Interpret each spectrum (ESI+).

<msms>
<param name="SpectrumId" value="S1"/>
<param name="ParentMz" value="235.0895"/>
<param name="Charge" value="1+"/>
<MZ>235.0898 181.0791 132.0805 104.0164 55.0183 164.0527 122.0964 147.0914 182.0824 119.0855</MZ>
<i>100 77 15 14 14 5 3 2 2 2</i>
<ann>"C12H15N2OS+ (precursor)" "C9H13N2S+ (loss of C3H2O)" "C9H10N+" "C3H6NOS+" "C3H3O+" "C9H10NS+ (loss of C3H5NO)" "C8H12N+" "" "" ""</ann>
</msms>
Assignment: Likely formula C12H14N2OS ([M+H]+, ion C12H15N2OS+). Likely class: Benzene and substituted derivatives. It comes off at 252 s.
Structure candidates for C12H14N2OS [M+H]+, most likely first: 2-(2,6-dimethylphenyl)imino-1,3-thiazinan-4-one, Cc1cccc(C)c1N=C1NC(=O)CCS1, p=0.49 | 2-(2,4-dimethylphenyl)imino-1,3-thiazinan-4-one, Cc1ccc(N=C2NC(=O)CCS2)c(C)c1, p=0.13 | not listed, p=0.38

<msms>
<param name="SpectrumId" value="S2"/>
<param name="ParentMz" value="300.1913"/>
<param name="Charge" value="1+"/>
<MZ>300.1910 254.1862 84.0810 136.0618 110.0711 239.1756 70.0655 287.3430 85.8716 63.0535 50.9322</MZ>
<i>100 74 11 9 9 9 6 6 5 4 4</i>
<ann>"C14H26N3O4+ (precursor)" "C13H24N3O2+ (loss of CH2O2)" "C5H10N+" "" "C5H8N3+" "C13H23N2O2+ (loss of CH3NO2)" "C4H8N+" "" "" "" ""</ann>
</msms>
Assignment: The ion is C14H26N3O4+. It comes off at 58 s.

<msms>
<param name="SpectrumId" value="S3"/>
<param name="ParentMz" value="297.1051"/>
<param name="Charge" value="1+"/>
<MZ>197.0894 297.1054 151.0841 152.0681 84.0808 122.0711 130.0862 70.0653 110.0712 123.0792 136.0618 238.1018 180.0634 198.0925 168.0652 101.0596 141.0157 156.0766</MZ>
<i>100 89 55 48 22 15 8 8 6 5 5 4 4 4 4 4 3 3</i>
<ann>"C7H14N2NaO3+" "C11H18N2NaO6+ (precursor)" "C6H12N2NaO+" "C6H11NNaO2+" "C5H10N+" "" "C6H12NO2+" "C4H8N+" "" "" "" "" "C7H11NNaO3+" "" "C8H10NO3+" "" "" ""</ann>
</msms>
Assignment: Likely formula C11H18N2O6 ([M+Na]+, ion C11H18N2NaO6+). Likely class: Carboxylic acids and derivatives. It comes off at 24 s.

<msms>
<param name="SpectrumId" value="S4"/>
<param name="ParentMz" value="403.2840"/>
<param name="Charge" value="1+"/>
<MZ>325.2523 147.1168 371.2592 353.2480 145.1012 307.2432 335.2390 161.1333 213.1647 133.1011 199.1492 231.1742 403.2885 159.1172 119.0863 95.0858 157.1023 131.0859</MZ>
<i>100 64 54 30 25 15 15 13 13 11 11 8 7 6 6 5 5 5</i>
<ann>"C23H33O+ (loss of C2H6O3)" "C11H15+" "C24H35O3+ (loss of CH4O)" "C24H33O2+ (loss of CH6O2)" "C11H13+" "" "" "C12H17+" "" "C10H13+" "" "C16H23O+" "C25H39O4+ (precursor)" "C12H15+" "C9H11+" "C7H11+" "" "C10H11+"</ann>
</msms>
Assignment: Likely formula C25H38O4 ([M+H]+, ion C25H39O4+). Likely class: Steroids and steroid derivatives. It comes off at 393 s.
Structure candidates for C25H38O4 [M+H]+, most likely first: COC(=O)CCC(C)C1CCC2C3CCC4CC(=O)CCC4(C)C3CC(=O)C12C, p=0.27 | COC(=O)CCC(C)C1CCC2C3CCC4CC5CCC4(C)C3(O5)C(=O)CC12C, p=0.05 | COC(=O)CCC(C)C1CCC2C3C(=O)CC4CCCCC4(C)C3C(=O)CC12C, p=0.03 | not listed, p=0.65

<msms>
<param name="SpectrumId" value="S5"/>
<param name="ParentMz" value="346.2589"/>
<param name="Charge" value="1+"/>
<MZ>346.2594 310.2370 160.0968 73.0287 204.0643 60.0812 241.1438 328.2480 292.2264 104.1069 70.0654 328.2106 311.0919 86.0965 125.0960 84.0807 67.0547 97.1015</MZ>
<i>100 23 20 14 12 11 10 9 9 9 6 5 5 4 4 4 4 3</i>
<ann>"C18H36NO5+ (precursor)" "C18H32NO3+ (loss of 2 H2O)" "C7H14NO3+" "C3H5O2+" "" "C3H10N+" "" "C18H34NO4+ (loss of H2O)" "C18H30NO2+ (loss of 3 H2O)" "C5H14NO+" "C4H8N+" "" "" "C5H12N+" "C8H13O+" "C5H10N+" "C5H7+" "C7H13+"</ann>
</msms>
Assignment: Ion formula probably C18H36NO5+. It comes off at 169 s.
Structure candidates for C18H35NO5 [M+H]+, most likely first: Broussonetine C, O=C(CCCO)CCCCCCCCCC1NC(CO)C(O)C1O, p=0.19 | CC1NC(CCC(O)CCCCCCC(O)CC(=O)O)CCC1O, p=0.08 | not listed, p=0.73

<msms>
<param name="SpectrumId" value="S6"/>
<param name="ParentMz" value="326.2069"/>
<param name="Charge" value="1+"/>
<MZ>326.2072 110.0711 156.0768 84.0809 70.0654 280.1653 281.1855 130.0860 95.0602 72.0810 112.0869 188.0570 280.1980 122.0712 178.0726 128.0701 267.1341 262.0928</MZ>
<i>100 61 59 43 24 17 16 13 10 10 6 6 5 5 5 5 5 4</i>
<ann>"C16H28N3O4+ (precursor)" "C5H8N3+" "C6H10N3O2+" "C5H10N+" "C4H8N+" "C14H22N3O3+ (loss of C2H6O)" "C15H25N2O3+ (loss of CH3NO)" "C6H12NO2+" "C5H7N2+" "C4H10N+" "C5H10N3+" "" "" "C6H8N3+" "" "C6H10NO2+" "C13H19N2O4+ (loss of C3H9N)" ""</ann>
</msms>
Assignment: Likely formula C16H27N3O4 ([M+H]+, ion C16H28N3O4+). It comes off at 30 s.
Structure candidates for C16H27N3O4 [M+H]+, most likely first: O=C(CCCCCCCCCO)NC(Cc1cnc[nH]1)C(=O)O (in silico), p=0.09 | Leu-Pro-Pro, CC(C)CC(N)C(=O)N1CCCC1C(=O)N1CCCC1C(=O)O, p=0.03 | not listed, p=0.88

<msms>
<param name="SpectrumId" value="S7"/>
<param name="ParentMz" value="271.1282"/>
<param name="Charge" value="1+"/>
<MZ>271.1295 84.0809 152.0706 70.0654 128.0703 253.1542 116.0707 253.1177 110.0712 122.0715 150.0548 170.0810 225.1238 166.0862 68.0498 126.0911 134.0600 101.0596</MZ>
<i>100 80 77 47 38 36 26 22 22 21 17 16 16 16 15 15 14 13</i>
<ann>"C12H19N2O5+ (precursor)" "C5H10N+" "C8H10NO2+" "C4H8N+" "C6H10NO2+" "" "C5H10NO2+" "C12H17N2O4+ (loss of H2O)" "" "" "C8H8NO2+" "C8H12NO3+" "C11H17N2O3+ (loss of CH2O2)" "C9H12NO2+" "C4H6N+" "C7H12NO+" "C8H8NO+" "C5H9O2+"</ann>
</msms>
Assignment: Ion formula probably C12H19N2O5+. This ion alone may not settle the call. It comes off at 26 s.

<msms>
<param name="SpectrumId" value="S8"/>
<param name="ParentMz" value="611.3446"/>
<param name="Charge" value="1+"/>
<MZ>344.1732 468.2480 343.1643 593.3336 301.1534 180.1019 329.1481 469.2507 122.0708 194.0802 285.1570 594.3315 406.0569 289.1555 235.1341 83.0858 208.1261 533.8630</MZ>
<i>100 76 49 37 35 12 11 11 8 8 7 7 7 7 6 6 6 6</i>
<ann>"C19H24N2O4+•" "C26H34N3O5+" "C19H23N2O4+" "C33H45N4O6+ (loss of H2O)" "C17H21N2O3+" "C10H14NO2+" "C18H21N2O4+" "" "C6H8N3+" "C10H12NO3+" "" "" "" "C16H21N2O3+" "" "C6H11+" "" ""</ann>
</msms>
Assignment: Likely formula C33H46N4O7 ([M+H]+, ion C33H47N4O7+). Likely class: Tetrapyrroles and derivatives. It comes off at 221 s.

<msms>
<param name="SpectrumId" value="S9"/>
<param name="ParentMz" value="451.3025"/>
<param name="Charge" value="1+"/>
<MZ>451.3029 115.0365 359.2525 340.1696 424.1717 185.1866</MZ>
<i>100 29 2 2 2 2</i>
<ann>"C24H44NaO6+ (precursor)" "C3H8NaO3+" "" "" "" ""</ann>
</msms>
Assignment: The ion is C24H44NaO6+. It comes off at 373 s.
Structure candidates for C24H44O6 [M+Na]+, most likely first: Triheptanoin, CCCCCCC(=O)OCC(COC(=O)CCCCCC)OC(=O)CCCCCC, p=0.34 | Sorbitan monooleate, CCCCCCCCC=CCCCCCCCC(=O)OCC(O)C1OCC(O)C1O, p=0.12 | Stearolac, CCCCCCCCCCCCCCCCCC(=O)OC(C)C(=O)OC(C)C(=O)O, p=0.05 | not listed, p=0.49

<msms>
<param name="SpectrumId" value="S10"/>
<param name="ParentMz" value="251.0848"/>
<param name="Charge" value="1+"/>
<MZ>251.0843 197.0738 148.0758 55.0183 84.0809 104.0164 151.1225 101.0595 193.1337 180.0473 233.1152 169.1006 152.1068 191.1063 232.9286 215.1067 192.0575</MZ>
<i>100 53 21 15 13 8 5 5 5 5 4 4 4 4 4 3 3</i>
<ann>"C12H15N2O2S+ (precursor)" "C9H13N2OS+ (loss of C3H2O)" "C9H10NO+" "C3H3O+" "C5H10N+" "C3H6NOS+" "C9H15N2+ (loss of C3O2S)" "C5H9O2+" "" "C9H10NOS+ (loss of C3H5NO)" "" "" "C9H14NO+ (loss of C3HNOS)" "C12H15O2+ (loss of N2S)" "" "" ""</ann>
</msms>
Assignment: The ion is C12H15N2O2S+. It comes off at 150 s.

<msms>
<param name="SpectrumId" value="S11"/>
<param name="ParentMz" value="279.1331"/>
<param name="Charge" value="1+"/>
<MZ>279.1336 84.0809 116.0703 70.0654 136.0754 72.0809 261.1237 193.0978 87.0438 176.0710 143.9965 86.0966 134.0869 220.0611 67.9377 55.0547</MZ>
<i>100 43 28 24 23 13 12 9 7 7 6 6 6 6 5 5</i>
<ann>"C14H19N2O4+ (precursor)" "C5H10N+" "C5H10NO2+" "C4H8N+" "C8H10NO+" "C4H10N+" "C14H17N2O3+ (loss of H2O)" "C10H13N2O2+ (loss of C4H6O2)" "C4H7O2+" "C10H10NO2+" "" "C5H12N+" "" "C11H10NO4+ (loss of C3H9N)" "" "C4H7+"</ann>
</msms>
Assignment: Likely formula C14H18N2O4 ([M+H]+, ion C14H19N2O4+). Likely class: Carboxylic acids and derivatives. It comes off at 40 s.
Structure candidates for C14H18N2O4 [M+H]+, most likely first: tyrosyl-proline, NC(Cc1ccc(O)cc1)C(=O)N1CCCC1C(=O)O, p=0.10 | not listed, p=0.90

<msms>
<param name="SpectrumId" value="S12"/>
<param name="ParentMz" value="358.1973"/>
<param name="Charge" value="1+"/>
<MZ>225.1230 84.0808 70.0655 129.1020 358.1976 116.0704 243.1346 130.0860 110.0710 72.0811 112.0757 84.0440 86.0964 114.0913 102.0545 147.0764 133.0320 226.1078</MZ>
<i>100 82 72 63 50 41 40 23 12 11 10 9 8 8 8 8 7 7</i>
<ann>"C11H17N2O3+" "C5H10N+" "C4H8N+" "C6H13N2O+" "C16H28N3O6+ (precursor)" "C5H10NO2+" "C11H19N2O4+" "C6H12NO2+" "C5H8N3+" "C4H10N+" "C6H10NO+" "C4H6NO+" "C5H12N+" "C6H12NO+" "C4H8NO2+" "C5H11N2O3+" "" "C11H16NO4+"</ann>
</msms>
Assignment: Likely formula C16H27N3O6 ([M+H]+, ion C16H28N3O6+). It comes off at 31 s.

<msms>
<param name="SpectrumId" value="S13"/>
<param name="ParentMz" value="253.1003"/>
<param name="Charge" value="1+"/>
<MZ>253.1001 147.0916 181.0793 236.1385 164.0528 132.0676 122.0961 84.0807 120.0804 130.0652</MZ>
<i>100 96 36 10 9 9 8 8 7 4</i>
<ann>"C12H17N2O2S+ (precursor)" "C9H11N2+" "C9H13N2S+ (loss of C3H4O2)" "" "C9H10NS+ (loss of C3H7NO2)" "" "C8H12N+" "C5H10N+" "C8H10N+" ""</ann>
</msms>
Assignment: Likely formula C12H16N2O2S ([M+H]+, ion C12H17N2O2S+). Likely class: Benzene and substituted derivatives. It comes off at 138 s.
Structure candidates for C12H16N2O2S [M+H]+, most likely first: Cc1cccc(C)c1N=C(N)SCCC(=O)O (in silico), p=0.17 | not listed, p=0.83

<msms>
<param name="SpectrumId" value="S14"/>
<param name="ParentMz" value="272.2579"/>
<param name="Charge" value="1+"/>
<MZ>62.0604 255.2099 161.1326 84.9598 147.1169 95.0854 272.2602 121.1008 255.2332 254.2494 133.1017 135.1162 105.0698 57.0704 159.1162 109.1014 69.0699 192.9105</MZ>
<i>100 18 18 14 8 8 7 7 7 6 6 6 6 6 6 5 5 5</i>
<ann>"C2H8NO+" "" "" "" "C11H15+" "C7H11+" "C16H34NO2+ (precursor)" "C9H13+" "" "" "C10H13+" "C10H15+" "C8H9+" "C4H9+" "" "C8H13+" "C5H9+" ""</ann>
</msms>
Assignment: [M+H]+ of NAE 14:0, C16H33NO2 (rule-based lipid annotation). Branching and the place of the chain on the backbone are not determined. It comes off at 390 s.

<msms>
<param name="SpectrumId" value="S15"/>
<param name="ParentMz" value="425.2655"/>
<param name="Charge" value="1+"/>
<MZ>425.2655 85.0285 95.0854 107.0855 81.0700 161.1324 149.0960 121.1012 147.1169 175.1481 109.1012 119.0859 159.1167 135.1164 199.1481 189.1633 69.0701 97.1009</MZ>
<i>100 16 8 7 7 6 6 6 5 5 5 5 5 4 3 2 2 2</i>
<ann>"C25H38NaO4+ (precursor)" "C4H5O2+" "C7H11+" "C8H11+" "C6H9+" "C12H17+" "C10H13O+" "C9H13+" "C11H15+" "C13H19+" "C8H13+" "C9H11+" "C12H15+" "C10H15+" "C15H19+" "C14H21+" "C5H9+" "C7H13+"</ann>
</msms>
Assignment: Likely formula C25H38O4 ([M+Na]+, ion C25H38NaO4+). Likely class: Steroids and steroid derivatives. This ion alone may not settle the call. It comes off at 394 s.

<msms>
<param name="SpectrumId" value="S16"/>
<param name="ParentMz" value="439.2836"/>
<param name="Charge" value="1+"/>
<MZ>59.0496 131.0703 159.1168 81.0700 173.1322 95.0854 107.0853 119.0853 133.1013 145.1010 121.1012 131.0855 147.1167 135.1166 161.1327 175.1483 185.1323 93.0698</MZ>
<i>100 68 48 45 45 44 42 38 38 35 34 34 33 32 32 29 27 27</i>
<ann>"C3H7O+" "C6H11O3+" "C12H15+" "C6H9+" "C13H17+" "C7H11+" "C8H11+" "C9H11+" "C10H13+" "C11H13+" "C9H13+" "C10H11+" "C11H15+" "C10H15+" "C12H17+" "C13H19+" "C14H17+" "C7H9+"</ann>
</msms>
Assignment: Ion formula probably C28H39O4+. It comes off at 254 s.

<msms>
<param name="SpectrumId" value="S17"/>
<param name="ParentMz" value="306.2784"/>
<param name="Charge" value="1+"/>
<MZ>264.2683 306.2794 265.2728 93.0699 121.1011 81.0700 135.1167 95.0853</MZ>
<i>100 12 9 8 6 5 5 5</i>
<ann>"C18H34N+ (loss of C2H2O)" "C20H36NO+ (precursor)" "" "C7H9+" "C9H13+" "C6H9+" "C10H15+" "C7H11+"</ann>
</msms>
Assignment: Ion formula probably C20H36NO+. It comes off at 411 s.

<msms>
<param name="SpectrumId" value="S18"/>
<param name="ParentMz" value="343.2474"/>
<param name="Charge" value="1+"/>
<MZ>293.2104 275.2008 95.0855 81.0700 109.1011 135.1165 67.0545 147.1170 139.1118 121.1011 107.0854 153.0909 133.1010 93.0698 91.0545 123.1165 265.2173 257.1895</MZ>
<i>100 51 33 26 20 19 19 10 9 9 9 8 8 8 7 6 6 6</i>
<ann>"C18H29O3+ (loss of CH6O2)" "C18H27O2+ (loss of CH8O3)" "C7H11+" "C6H9+" "C8H13+" "C10H15+" "C5H7+" "C11H15+" "C9H15O+" "C9H13+" "C8H11+" "C9H13O2+" "C10H13+" "C7H9+" "C7H7+" "C9H15+" "" "C18H25O+ (loss of CH10O4)"</ann>
</msms>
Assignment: Likely formula C19H34O5 ([M+H]+, ion C19H35O5+). It comes off at 361 s.
Structure candidates for C19H34O5 [M+H]+, most likely first: 13-Hydroxy-9-methoxy-10-oxo-11-octadecenoic acid, CCCCCC(O)C=CC(=O)C(CCCCCCCC(=O)O)OC, p=0.09 | not listed, p=0.91

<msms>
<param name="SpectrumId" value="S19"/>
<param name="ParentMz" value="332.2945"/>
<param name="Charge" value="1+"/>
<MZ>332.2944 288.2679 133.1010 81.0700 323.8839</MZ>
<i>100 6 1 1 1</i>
<ann>"C22H38NO+ (precursor)" "C20H34N+ (loss of C2H4O)" "C10H13+" "C6H9+" ""</ann>
</msms>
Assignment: The ion is C22H38NO+. It comes off at 353 s.

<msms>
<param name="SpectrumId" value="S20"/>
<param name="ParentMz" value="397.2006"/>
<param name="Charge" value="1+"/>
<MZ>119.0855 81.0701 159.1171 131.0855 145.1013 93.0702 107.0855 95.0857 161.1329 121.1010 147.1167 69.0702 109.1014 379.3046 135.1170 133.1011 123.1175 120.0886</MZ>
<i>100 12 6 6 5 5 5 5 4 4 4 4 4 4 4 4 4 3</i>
<ann>"C9H11+" "C6H9+" "C12H15+" "C10H11+" "C11H13+" "C7H9+" "C8H11+" "C7H11+" "C12H17+" "C9H13+" "C11H15+" "C5H9+" "" "" "" "" "" ""</ann>
</msms>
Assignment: The ion is C24H29O5+. It comes off at 335 s.

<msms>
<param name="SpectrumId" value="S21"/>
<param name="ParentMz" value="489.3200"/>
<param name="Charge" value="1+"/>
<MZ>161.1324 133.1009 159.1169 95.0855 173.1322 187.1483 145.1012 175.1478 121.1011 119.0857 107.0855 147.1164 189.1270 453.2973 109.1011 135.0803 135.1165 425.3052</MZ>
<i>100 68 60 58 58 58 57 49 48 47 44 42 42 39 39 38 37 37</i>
<ann>"C12H17+" "C10H13+" "C12H15+" "C7H11+" "C13H17+" "C14H19+" "C11H13+" "C13H19+" "C9H13+" "C9H11+" "C8H11+" "C11H15+" "C13H17O+" "" "" "" "C10H15+" "C28H41O3+ (loss of CH2O2 + H2O)"</ann>
</msms>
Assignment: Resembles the [M+H]+ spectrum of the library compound (CC1CCC2(C(=O)O)CCC3(C)C(=CCC4C5(C)C(O)C(O)C(O)C(C)(C)C5CCC43C)C2C1(C)O, m/z 505.3524); the precursor differs by -CH4. So [M+H]+ of C29H44O6. Treat the relationship as a lead only. It comes off at 293 s.

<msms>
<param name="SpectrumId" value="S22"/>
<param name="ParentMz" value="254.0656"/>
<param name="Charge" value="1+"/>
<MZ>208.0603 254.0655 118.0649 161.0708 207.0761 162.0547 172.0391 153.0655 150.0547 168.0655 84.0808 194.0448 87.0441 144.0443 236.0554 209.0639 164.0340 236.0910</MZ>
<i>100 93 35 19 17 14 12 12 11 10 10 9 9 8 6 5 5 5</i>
<ann>"C10H10NO4+ (loss of CH2O2)" "C11H12NO6+ (precursor)" "C8H8N+" "" "" "C9H8NO2+ (loss of C2H4O4)" "C10H6NO2+ (loss of CH6O4)" "" "C8H8NO2+" "C8H10NO3+ (loss of C3H2O3)" "" "C9H8NO4+ (loss of C2H4O2)" "C4H7O2+" "C9H6NO+" "C11H10NO5+ (loss of H2O)" "" "C8H6NO3+ (loss of C3H6O3)" ""</ann>
</msms>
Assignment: Likely formula C11H11NO6 ([M+H]+, ion C11H12NO6+). It comes off at 24 s.

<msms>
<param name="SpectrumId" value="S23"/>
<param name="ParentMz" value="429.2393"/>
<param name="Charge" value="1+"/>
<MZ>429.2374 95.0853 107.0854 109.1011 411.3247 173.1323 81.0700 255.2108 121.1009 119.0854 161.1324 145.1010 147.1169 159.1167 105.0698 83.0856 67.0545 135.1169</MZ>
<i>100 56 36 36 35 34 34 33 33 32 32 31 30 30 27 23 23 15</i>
<ann>"C24H38KO4+ (precursor)" "C7H11+" "C8H11+" "C8H13+" "" "C13H17+" "C6H9+" "C19H27+" "C9H13+" "C9H11+" "C12H17+" "C11H13+" "C11H15+" "C12H15+" "C8H9+" "C6H11+" "C5H7+" "C10H15+"</ann>
</msms>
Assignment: Level 3: related to the [M+K]+ ion of 3Beta-Hydroxy-23,24-Bisnorchol-5-Enic Acid, CC(C(=O)O)C1CCC2C3CC=C4CC(O)CCC4(C)C3CCC12C, with +C2H4O (+44.0262 Da). Likely C24H38O4, observed as [M+K]+. The formula is firmer than the structure. It comes off at 327 s.

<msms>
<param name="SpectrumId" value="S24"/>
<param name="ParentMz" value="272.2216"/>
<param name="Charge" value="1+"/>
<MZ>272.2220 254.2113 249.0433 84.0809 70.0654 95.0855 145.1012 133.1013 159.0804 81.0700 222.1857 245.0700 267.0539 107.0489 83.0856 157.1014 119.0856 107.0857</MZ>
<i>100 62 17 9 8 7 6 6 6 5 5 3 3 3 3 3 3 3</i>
<ann>"C15H30NO3+ (precursor)" "C15H28NO2+ (loss of H2O)" "" "C5H10N+" "C4H8N+" "C7H11+" "C11H13+" "C10H13+" "" "C6H9+" "C14H24NO+ (loss of CH6O2)" "" "" "C7H7O+" "C6H11+" "" "C9H11+" "C8H11+"</ann>
</msms>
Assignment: Likely formula C15H29NO3 ([M+H]+, ion C15H30NO3+). It comes off at 196 s.

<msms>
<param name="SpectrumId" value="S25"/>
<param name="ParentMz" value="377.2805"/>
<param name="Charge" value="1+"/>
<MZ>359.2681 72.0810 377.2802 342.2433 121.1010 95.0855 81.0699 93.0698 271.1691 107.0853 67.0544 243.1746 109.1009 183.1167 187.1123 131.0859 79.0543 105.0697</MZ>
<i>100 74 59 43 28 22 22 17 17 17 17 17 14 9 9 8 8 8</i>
<ann>"C22H35N2O2+ (loss of H2O)" "C4H10N+" "C22H37N2O3+ (precursor)" "C22H32NO2+ (loss of H2O + NH3)" "C9H13+" "C7H11+" "C6H9+" "C7H9+" "" "C8H11+" "C5H7+" "C17H23O+" "C8H13+" "C14H15+" "C13H15O+" "C10H11+" "C6H7+" "C8H9+"</ann>
</msms>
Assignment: Likely formula C22H36N2O3 ([M+H]+, ion C22H37N2O3+). It comes off at 258 s.

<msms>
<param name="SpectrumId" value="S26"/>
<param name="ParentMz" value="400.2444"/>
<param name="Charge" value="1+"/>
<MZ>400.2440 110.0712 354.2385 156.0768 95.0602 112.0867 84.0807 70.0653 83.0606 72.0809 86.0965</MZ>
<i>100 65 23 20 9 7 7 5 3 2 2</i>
<ann>"C19H34N3O6+ (precursor)" "C5H8N3+" "C18H32N3O4+ (loss of CH2O2)" "C6H10N3O2+" "C5H7N2+" "C5H10N3+" "" "" "C4H7N2+" "" ""</ann>
</msms>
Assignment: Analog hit: a known compound | CCCCCC(CC)NC(Cc1cnc[nH]1)C(=O)O | [M+H]+ | delta +132.0423 | +C5H8O4. Ion C19H34N3O6+, neutral C19H33N3O6. The scaffold is a hypothesis. It comes off at 159 s.

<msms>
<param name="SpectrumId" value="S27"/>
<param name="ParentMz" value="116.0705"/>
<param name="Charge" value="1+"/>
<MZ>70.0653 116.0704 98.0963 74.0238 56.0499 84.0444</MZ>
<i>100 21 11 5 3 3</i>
<ann>"C4H8N+ (loss of CH2O2)" "C5H10NO2+ (precursor)" "" "C2H4NO2+ (loss of C3H6)" "" ""</ann>
</msms>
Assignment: The ion is C5H10NO2+. Likely class: Carboxylic acids and derivatives. It comes off at 15 s.

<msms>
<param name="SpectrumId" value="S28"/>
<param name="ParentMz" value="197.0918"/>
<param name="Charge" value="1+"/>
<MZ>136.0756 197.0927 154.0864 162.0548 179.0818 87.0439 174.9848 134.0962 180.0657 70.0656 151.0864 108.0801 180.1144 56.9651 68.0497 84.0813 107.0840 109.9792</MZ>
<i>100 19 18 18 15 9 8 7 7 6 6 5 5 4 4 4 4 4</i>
<ann>"C8H10NO+ (loss of CH3NO2)" "C9H13N2O3+ (precursor)" "C8H12NO2+ (loss of HNCO)" "C9H8NO2+ (loss of H2O + NH3)" "C9H11N2O2+ (loss of H2O)" "C4H7O2+" "" "" "C9H10NO3+ (loss of NH3)" "C4H8N+" "C8H11N2O+ (loss of CH2O2)" "C7H10N+ (loss of C2H3NO3)" "" "" "" "" "" ""</ann>
</msms>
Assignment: Likely formula C9H12N2O3 ([M+H]+, ion C9H13N2O3+). It comes off at 53 s.
Structure candidates for C9H12N2O3 [M+H]+, most likely first: NC(=O)c1ccn(CCCC(=O)O)c1 (in silico), p=0.10 | NC(=O)c1cccn1CCCC(=O)O (in silico), p=0.04 | not listed, p=0.86

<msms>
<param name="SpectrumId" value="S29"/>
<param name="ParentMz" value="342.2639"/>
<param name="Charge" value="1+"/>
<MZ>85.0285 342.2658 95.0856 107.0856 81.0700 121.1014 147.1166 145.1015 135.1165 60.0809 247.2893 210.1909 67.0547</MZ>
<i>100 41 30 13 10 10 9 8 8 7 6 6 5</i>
<ann>"C4H5O2+" "C19H36NO4+ (precursor)" "C7H11+" "C8H11+" "C6H9+" "C9H13+" "C11H15+" "C11H13+" "C10H15+" "C3H10N+" "" "" "C5H7+"</ann>
</msms>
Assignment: The ion is C19H36NO4+. Likely class: Fatty Acyls. It comes off at 303 s.

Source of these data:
Organism: Mus musculus
Acquired on: Q Exactive
Study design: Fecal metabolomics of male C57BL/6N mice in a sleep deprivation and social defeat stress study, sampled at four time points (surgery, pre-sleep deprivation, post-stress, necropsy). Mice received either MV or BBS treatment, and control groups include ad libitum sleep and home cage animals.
Run details: strain: C57BL/6N; method: C18 reverse phase, positive mode, Q Exactive; extract: methanol-water (1:1); material: stool; time: surgery; latitude and longitude as deposited: 42.06 N, 87.67 W; treatment: BBS (control); sleep: sleep deprivation
Dataset: ONR Primary - Stool
